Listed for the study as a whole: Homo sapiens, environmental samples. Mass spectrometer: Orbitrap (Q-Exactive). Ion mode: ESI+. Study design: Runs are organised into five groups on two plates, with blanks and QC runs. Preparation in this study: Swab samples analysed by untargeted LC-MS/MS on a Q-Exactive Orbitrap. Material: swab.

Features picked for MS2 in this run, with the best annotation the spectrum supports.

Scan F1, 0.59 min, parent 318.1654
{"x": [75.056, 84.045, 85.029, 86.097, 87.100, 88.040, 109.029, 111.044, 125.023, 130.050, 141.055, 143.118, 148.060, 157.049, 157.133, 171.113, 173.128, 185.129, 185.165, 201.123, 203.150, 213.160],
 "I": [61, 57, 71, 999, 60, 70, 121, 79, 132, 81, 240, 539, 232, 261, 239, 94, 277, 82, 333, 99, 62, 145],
 "assignment": ["C2H7N2O+", "C4H6NO+", "C4H5O2+", "C5H12N+", "", "C3H6NO2+", "C6H5O2+", "C6H7O2+", "C6H5O3+ (loss of C7H19N3O3)", "C5H8NO3+ (loss of C8H16N2O3)", "C7H9O3+ (loss of C6H15N3O3)", "C7H15N2O+ (loss of C6H9NO5)", "C5H10NO4+ (loss of C8H14N2O2)", "C7H9O4+ (loss of C6H15N3O2)", "C8H17N2O+ (loss of C5H7NO5)", "C8H15N2O2+ (loss of C5H9NO4)", "C8H17N2O2+ (loss of C5H7NO4)", "C9H17N2O2+ (loss of C4H7NO4)", "C10H21N2O+ (loss of C3H3NO5)", "C9H17N2O3+ (loss of C4H7NO3)", "", "C11H21N2O2+ (loss of C2H3NO4)"]}
Interpretation: Likely formula C13H23N3O6 ([M+H]+, ion C13H24N3O6+). Estimated probability 0.94.

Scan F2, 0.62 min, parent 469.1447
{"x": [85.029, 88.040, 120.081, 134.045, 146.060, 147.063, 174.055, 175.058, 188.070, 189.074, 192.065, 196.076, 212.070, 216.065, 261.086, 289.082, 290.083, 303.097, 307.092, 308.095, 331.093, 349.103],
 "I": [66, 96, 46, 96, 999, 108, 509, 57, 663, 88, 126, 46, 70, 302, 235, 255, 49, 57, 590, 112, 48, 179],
 "assignment": ["C4H5O2+", "C3H6NO2+", "C8H10N+", "C4H8NO4+", "C9H8NO+", "", "C10H8NO2+", "", "C11H10NO2+", "", "C10H10NO3+", "C13H10NO+", "C13H10NO2+", "C12H10NO3+", "C13H13N2O4+", "C14H13N2O5+ (loss of C6H12O6)", "", "C15H15N2O5+ (loss of C5H10O6)", "C14H15N2O6+ (loss of C6H10O5)", "", "C16H15N2O6+ (loss of C4H10O5)", "C16H17N2O7+ (loss of C4H8O4)"]}
Interpretation: Likely formula C20H24N2O11 ([M+H]+, ion C20H25N2O11+). Estimated probability 0.97.
Possible structures for C20H24N2O11 [M+H]+ (probability): O=C(O)CC(NC(=O)CC1C(=O)N(C2OC(CO)C(O)C(O)C2O)c2ccccc21)C(=O)O 0.19; other 0.81

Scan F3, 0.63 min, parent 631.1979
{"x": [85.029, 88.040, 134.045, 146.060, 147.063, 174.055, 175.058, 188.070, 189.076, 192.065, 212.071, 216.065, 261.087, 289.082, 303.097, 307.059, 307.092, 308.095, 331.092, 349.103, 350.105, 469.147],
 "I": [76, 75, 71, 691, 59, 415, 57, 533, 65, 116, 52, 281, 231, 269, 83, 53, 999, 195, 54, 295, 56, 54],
 "assignment": ["C4H5O2+", "C3H6NO2+", "C4H8NO4+", "C9H8NO+", "", "C10H8NO2+", "", "C11H10NO2+", "", "C10H10NO3+", "C13H10NO2+", "C12H10NO3+", "C13H13N2O4+", "C14H13N2O5+", "", "", "C14H15N2O6+", "", "C16H15N2O6+", "C16H17N2O7+", "", "C20H25N2O11+ (loss of C6H10O5)"]}
Interpretation: Likely formula C26H34N2O16 ([M+H]+, ion C26H35N2O16+). Estimated probability 0.98.
Possible structures for C26H34N2O16 [M+H]+ (probability): O=C(O)CC(NC(=O)CC1C(=O)N(C2OC(CO)C(OC3OC(CO)C(O)C(O)C3O)C(O)C2O)c2ccccc21)C(=O)O 0.10; O=C(O)CC(NC(=O)Cc1cn(C2OC(CO)C(O)C(O)C2OC2OC(CO)C(O)C(O)C2O)c2cccc(O)c12)C(=O)O (in silico) 0.03; other 0.87

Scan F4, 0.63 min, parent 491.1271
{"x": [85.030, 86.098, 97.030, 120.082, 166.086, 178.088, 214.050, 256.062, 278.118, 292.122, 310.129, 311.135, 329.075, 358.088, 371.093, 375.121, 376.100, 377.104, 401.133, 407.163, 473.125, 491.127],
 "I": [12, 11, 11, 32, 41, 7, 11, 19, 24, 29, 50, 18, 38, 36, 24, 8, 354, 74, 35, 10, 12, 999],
 "assignment": ["", "", "", "", "C9H12NO2+", "", "", "C14H10NO4+", "C18H16NO2+", "", "C15H20NO6+ (loss of C5H4NNaO5)", "", "C14H14N2NaO6+ (loss of C6H10O5)", "C13H19NaO10+•", "", "", "C16H19NNaO8+ (loss of C4H5NO3)", "", "C18H22N2NaO7+ (loss of C2H2O4)", "", "", "precursor"]}
Interpretation: Likely formula C20H24N2O11 ([M+Na]+, ion C20H24N2NaO11+). Estimated probability 0.93.
Possible structures for C20H24N2O11 [M+Na]+ (probability): O=C(O)CC(NC(=O)CC1C(=O)N(C2OC(CO)C(O)C(O)C2O)c2ccccc21)C(=O)O 0.16; O=C(O)CC(NC(=O)Cc1c[nH]c2cc(OC3OC(CO)C(O)C(O)C3O)ccc12)C(=O)O (in silico) 0.13; O=C(O)CC(NC(=O)Cc1c[nH]c2ccc(OC3OC(CO)C(O)C(O)C3O)cc12)C(=O)O (in silico) 0.04; other 0.67

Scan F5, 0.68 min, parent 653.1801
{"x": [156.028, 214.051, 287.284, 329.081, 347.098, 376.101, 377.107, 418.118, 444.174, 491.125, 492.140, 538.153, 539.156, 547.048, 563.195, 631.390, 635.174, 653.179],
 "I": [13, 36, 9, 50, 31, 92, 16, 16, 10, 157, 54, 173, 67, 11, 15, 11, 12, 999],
 "assignment": ["", "C12H8NO3+", "", "", "C14H19O10+", "C16H19NNaO8+", "", "", "C16H30NO13+", "C17H26NNaO14+•", "", "C22H29NNaO13+ (loss of C4H5NO3)", "", "", "", "", "", "precursor"]}
Interpretation: Likely formula C26H34N2O16 ([M+Na]+, ion C26H34N2NaO16+). Another ion of the same compound would help confirm this. Estimated probability 0.92.

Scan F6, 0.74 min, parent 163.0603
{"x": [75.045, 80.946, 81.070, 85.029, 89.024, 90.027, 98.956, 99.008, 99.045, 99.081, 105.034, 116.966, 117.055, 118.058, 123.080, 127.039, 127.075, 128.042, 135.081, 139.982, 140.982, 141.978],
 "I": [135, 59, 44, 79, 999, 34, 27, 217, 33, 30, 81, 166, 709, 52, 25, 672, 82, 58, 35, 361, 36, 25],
 "assignment": ["C3H7O2+ (loss of C3H4O3)", "", "", "C4H5O2+ (loss of C2H6O3)", "C3H5O3+ (loss of C3H6O2)", "", "", "C4H3O3+ (loss of C2H8O2)", "", "", "", "", "C5H9O3+ (loss of CH2O2)", "", "", "C6H7O3+ (loss of 2 H2O)", "", "", "", "", "", ""]}
Interpretation: The ion is C6H11O5+. Estimated probability 1.00.

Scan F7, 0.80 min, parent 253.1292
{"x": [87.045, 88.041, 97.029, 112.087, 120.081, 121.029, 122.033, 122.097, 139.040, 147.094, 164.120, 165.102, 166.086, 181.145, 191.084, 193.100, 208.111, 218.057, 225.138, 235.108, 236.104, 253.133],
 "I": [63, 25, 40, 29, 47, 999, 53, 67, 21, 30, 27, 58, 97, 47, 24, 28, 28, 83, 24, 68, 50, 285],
 "assignment": ["C4H7O2+ (loss of C7H10N4O)", "", "", "", "C8H10N+ (loss of C3H7N3O3)", "C7H5O2+ (loss of C4H12N4O)", "", "C8H12N+ (loss of C3H5N3O3)", "", "", "", "C9H13N2O+ (loss of C2H4N2O2)", "C9H12NO2+ (loss of C2H5N3O)", "C9H17N4+ (loss of C2O3)", "", "", "", "", "", "", "C11H14N3O3+ (loss of NH3)", "precursor"]}
Interpretation: Likely formula C11H16N4O3 ([M+H]+, ion C11H17N4O3+). Estimated probability 0.79.

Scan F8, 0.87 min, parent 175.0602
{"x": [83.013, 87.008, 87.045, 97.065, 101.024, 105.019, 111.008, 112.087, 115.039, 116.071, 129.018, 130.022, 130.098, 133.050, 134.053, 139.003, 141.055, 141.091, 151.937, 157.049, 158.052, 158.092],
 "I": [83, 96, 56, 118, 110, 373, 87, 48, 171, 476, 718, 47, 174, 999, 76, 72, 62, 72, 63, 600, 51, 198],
 "assignment": ["C4H3O2+ (loss of C3H8O3)", "C3H3O3+ (loss of C4H8O2)", "C4H7O2+ (loss of C3H4O3)", "C6H9O+ (loss of CH2O4)", "C4H5O3+ (loss of C3H6O2)", "C3H5O4+ (loss of C4H6O)", "C5H3O3+ (loss of C2H8O2)", "", "C5H7O3+ (loss of C2H4O2)", "", "C5H5O4+ (loss of C2H6O)", "", "", "C5H9O4+ (loss of C2H2O)", "", "", "", "", "", "C7H9O4+ (loss of H2O)", "", ""]}
Interpretation: Likely formula C7H10O5 ([M+H]+, ion C7H11O5+). Estimated probability 0.94.
